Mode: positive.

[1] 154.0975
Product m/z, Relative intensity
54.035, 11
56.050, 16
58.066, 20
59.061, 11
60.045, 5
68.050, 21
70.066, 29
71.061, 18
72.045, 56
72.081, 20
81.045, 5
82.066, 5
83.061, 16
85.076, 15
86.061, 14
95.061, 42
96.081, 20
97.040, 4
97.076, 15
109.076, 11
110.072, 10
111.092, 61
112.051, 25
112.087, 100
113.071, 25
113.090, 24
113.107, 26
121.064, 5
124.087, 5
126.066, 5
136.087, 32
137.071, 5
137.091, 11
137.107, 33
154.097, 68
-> Composition C7H12N3O+; not identified further. Estimated probability 1.00. Eluted at 10.5 min.

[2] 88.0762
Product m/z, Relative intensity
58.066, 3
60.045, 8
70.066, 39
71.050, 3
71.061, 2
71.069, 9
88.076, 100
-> C4H10NO+; most likely C4H9NO as [M+H]+. No structure assigned. Estimated probability 0.98. Eluted at 10.5 min.
Possible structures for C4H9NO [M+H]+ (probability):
2-(1-Aziridinyl)ethanol, OCCN1CC1 0.09
pyrrolidin-3-ol, OC1CCNC1 0.04
something else 0.87

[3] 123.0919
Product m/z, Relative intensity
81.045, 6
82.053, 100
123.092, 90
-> Composition C7H11N2+; not identified further. Estimated probability 1.00. Eluted at 10.5 min.

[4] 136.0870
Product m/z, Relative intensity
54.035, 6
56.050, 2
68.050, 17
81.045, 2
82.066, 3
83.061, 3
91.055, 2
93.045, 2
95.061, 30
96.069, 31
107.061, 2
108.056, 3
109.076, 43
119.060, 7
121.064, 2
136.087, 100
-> Composition C7H10N3+; not identified further. Estimated probability 1.00. Eluted at 10.6 min.

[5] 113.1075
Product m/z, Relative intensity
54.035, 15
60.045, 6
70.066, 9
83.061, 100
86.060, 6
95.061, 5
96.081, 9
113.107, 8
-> Composition C6H13N2+; not identified further. Estimated probability 1.00. Eluted at 10.6 min.

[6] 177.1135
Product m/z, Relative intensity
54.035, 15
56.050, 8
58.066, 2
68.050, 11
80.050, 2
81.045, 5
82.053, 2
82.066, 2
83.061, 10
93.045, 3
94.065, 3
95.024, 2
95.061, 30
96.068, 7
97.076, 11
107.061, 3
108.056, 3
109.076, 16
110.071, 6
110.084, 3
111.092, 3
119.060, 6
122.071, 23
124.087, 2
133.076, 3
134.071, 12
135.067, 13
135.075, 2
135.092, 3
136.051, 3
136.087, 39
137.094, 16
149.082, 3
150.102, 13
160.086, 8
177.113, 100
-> Composition C9H13N4+; not identified further. Estimated probability 1.00. Eluted at 10.6 min.

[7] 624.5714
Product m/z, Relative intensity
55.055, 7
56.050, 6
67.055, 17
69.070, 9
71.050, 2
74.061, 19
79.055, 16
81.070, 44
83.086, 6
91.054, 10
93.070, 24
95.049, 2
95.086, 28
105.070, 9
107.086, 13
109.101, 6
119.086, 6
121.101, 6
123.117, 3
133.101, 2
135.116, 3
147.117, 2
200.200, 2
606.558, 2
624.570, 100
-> Tentative composition C42H74NO2+. Estimated probability 0.63. Eluted at 10.6 min.

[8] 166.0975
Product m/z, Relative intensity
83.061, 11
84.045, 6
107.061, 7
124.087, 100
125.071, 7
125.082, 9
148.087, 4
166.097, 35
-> C8H12N3O+; most likely C8H11N3O as [M+H]+. No structure assigned. Estimated probability 0.88. Eluted at 10.6 min.
Possible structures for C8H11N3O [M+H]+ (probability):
N-(2,5-dimethylpyrimidin-4-yl)acetamide, CC(=O)Nc1nc(C)ncc1C (in silico) 0.09
CC(=O)Nc1cnc(C)nc1C (in silico) 0.04
CC(=O)Nc1nc(C)cnc1C (in silico) 0.04
something else 0.83

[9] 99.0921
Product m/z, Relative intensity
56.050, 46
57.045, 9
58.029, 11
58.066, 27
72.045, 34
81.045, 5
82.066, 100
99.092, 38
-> Composition C5H11N2+; not identified further. Estimated probability 0.99. Eluted at 10.7 min.

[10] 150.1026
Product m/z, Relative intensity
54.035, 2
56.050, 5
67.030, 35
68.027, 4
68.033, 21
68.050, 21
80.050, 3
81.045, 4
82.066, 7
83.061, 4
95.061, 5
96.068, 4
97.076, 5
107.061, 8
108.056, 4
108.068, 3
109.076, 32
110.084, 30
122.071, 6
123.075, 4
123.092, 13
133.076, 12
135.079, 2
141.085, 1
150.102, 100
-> Composition C8H12N3+; not identified further. Estimated probability 0.97. Eluted at 10.7 min.

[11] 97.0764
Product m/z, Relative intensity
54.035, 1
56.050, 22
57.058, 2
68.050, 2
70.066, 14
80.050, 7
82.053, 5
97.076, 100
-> Composition C5H9N2+; not identified further. Estimated probability 1.00. Eluted at 10.7 min.

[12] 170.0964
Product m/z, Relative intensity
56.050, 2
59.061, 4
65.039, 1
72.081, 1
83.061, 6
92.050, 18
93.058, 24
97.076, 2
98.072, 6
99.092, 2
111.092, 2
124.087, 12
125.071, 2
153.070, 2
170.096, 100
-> Composition C12H12N+; not identified further. Estimated probability 1.00. Eluted at 10.7 min.

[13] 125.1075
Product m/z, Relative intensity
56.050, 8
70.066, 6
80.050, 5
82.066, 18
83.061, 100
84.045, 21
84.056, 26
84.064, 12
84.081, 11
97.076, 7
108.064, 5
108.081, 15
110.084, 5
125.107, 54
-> Composition C7H13N2+; not identified further. Estimated probability 0.98. Eluted at 10.7 min.

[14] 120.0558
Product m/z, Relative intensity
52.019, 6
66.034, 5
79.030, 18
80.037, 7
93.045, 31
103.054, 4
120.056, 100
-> Composition C6H6N3+; not identified further. Estimated probability 1.00. Eluted at 10.7 min.

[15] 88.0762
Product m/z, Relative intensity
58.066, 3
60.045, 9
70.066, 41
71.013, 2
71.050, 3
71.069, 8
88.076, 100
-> C4H10NO+; most likely C4H9NO as [M+H]+. No structure assigned. Estimated probability 0.97. Eluted at 10.7 min.
Possible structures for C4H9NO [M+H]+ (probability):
2-(1-Aziridinyl)ethanol, OCCN1CC1 0.09
pyrrolidin-3-ol, OC1CCNC1 0.04
something else 0.87

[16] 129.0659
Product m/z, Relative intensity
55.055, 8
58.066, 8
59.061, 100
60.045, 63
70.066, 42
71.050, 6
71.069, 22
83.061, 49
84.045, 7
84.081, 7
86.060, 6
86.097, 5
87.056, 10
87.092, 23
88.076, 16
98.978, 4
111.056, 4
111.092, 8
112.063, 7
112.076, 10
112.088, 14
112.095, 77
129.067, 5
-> Composition C5H9N2O2+; not identified further. Estimated probability 0.99. Eluted at 10.7 min.

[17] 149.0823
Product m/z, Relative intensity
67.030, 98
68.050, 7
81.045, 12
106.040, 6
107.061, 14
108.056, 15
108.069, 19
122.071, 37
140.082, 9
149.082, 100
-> Composition C7H9N4+; not identified further. Estimated probability 1.00. Eluted at 10.7 min.

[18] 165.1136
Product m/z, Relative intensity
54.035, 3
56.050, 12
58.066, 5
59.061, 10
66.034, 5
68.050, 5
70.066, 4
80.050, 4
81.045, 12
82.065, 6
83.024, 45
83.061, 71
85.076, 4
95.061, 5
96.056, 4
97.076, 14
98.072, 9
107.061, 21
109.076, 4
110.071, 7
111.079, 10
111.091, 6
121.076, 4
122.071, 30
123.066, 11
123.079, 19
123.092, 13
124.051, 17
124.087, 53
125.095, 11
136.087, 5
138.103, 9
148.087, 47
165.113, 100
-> Composition C8H13N4+; not identified further. Estimated probability 1.00. Eluted at 10.7 min.

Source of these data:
MS platform: Q Exactive Plus
Preparation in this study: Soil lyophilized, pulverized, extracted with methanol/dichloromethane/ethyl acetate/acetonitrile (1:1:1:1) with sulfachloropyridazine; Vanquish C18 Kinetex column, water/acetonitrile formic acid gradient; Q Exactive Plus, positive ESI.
Run details: setting: city: Ladera Ranch; material: backyard soil; method: C18 reverse phase, positive mode, Q Exactive Plus; extract: methanol/dichloromethane/ethyl acetate/acetonitrile 1:1:1:1; state: CA
Dataset: Universtiy of Oklahoma USA soils 2019
